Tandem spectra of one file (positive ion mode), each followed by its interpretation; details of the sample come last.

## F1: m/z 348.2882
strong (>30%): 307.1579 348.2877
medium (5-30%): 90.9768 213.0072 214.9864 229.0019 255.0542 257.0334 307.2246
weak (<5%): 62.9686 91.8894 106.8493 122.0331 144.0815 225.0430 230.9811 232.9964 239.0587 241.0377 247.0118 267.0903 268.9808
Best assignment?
Unassigned. Retention 11.3 min.

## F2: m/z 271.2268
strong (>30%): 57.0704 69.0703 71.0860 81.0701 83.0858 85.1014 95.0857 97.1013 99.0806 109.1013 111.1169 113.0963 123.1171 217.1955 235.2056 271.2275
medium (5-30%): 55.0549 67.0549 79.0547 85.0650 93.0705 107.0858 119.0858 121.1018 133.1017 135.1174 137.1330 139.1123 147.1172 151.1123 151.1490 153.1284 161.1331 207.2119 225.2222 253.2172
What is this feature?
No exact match. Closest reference: 8-hydroxy-8-(3-octyloxiran-2-yl)octanoic acid, CCCCCCCCC1OC1C(O)CCCCCCC(=O)O ([M+H-H2O]+ 297.2424), shifted by -26.0157 (-C2H2). Ion formula C16H31O3+. Treat the relationship as a lead only. Retention 11.1 min.
Peak formulas, by exact mass: 271.2275: precursor; 253.2172: C16H29O2+ loss of H2O; 235.2056: C16H27O+ loss of 2 H2O; 225.2222: C15H29O+ loss of CH2O2; 217.1955: C16H25+ loss of 3 H2O; 207.2119: C15H27+ loss of CH2O2 + H2O; 153.1284: C10H17O+; 151.1490: C11H19+; 147.1172: C11H15+; 137.1330: C10H17+; 135.1174: C10H15+; 133.1017: C10H13+; 123.1171: C9H15+; 121.1018: C9H13+; 119.0858: C9H11+; 111.1169: C8H15+; 109.1013: C8H13+; 107.0858: C8H11+; 99.0806: C6H11O+; 97.1013: C7H13+; 95.0857: C7H11+; 93.0705: C7H9+; 85.1014: C6H13+; 85.0650: C5H9O+; 83.0858: C6H11+; 81.0701: C6H9+; 79.0547: C6H7+; 71.0860: C5H11+; 69.0703: C5H9+; 67.0549: C5H7+; 57.0704: C4H9+; 55.0549: C4H7+

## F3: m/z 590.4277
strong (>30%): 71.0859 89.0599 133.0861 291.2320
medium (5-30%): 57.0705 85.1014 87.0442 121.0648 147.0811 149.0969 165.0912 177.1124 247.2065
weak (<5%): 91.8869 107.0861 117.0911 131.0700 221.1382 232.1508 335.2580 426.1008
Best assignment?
C31H60NO9+; most likely C31H56O9 as [M+NH4]+. No structure assigned. Estimated probability 0.97. Retention 11.4 min.
Peak formulas, by exact mass: 291.2320: C19H31O2+; 247.2065: C17H27O+; 165.0912: C10H13O2+; 149.0969: C10H13O+; 147.0811: C10H11O+; 131.0700: C6H11O3+; 121.0648: C8H9O+; 117.0911: C6H13O2+; 87.0442: C4H7O2+; 85.1014: C6H13+; 71.0859: C5H11+; 57.0705: C4H9+
Ranked candidates for C31H56O9 [M+NH4]+: 42% CCCCCCCCCc1ccc(OCCOCCOCCOCCOCCOCCOCCOCCO)cc1; 7% CCCCCCC(C)(C)c1ccc(OCCOCCOCCOCCOCCOCCOCCOCCO)cc1; 3% CCC(C)CCC(CC)c1ccc(OCCOCCOCCOCCOCCOCCOCCOCCO)cc1; 48% something else

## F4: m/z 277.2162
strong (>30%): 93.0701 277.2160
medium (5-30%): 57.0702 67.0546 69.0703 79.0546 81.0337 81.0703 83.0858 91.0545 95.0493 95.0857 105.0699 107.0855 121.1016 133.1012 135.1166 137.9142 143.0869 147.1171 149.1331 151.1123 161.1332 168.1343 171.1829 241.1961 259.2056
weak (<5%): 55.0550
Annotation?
Ion formula C18H29O2+; adduct and structure open. Estimated probability 1.00. Retention 11.3 min.
Peak formulas, by exact mass: 277.2160: precursor; 259.2056: C18H27O+ loss of H2O; 241.1961: C18H25+ loss of 2 H2O; 161.1332: C12H17+; 151.1123: C10H15O+; 149.1331: C11H17+; 147.1171: C11H15+; 135.1166: C10H15+; 133.1012: C10H13+; 121.1016: C9H13+; 107.0855: C8H11+; 105.0699: C8H9+; 95.0857: C7H11+; 95.0493: C6H7O+; 93.0701: C7H9+; 91.0545: C7H7+; 83.0858: C6H11+; 81.0703: C6H9+; 81.0337: C5H5O+; 79.0546: C6H7+; 69.0703: C5H9+; 67.0546: C5H7+; 57.0702: C4H9+; 55.0550: C4H7+

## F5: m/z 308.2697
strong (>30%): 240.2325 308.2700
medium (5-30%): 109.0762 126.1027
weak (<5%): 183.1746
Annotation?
C18H34N3O+; most likely C18H33N3O as [M+H]+. No structure assigned. Estimated probability 0.99. Retention 11.2 min.
Peak formulas, by exact mass: 308.2700: precursor; 240.2325: C15H30NO+ loss of C3H4N2; 126.1027: C6H12N3+; 109.0762: C6H9N2+
Ranked candidates for C18H33N3O [M+H]+: 15% CCCCCCCCCCCC(=O)NCCCn1cccn1 (in silico); 3% N-(3-imidazol-1-ylpropyl)dodecanamide, CCCCCCCCCCCC(=O)NCCCn1ccnc1; 82% something else

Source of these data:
Source: Bacteroides cellulosilyticus
MS platform: Q Exactive
Extract: methanol-water (4:1)
Medium: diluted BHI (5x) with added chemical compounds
Setting: anaerobic culture
Time: 120 h
Method: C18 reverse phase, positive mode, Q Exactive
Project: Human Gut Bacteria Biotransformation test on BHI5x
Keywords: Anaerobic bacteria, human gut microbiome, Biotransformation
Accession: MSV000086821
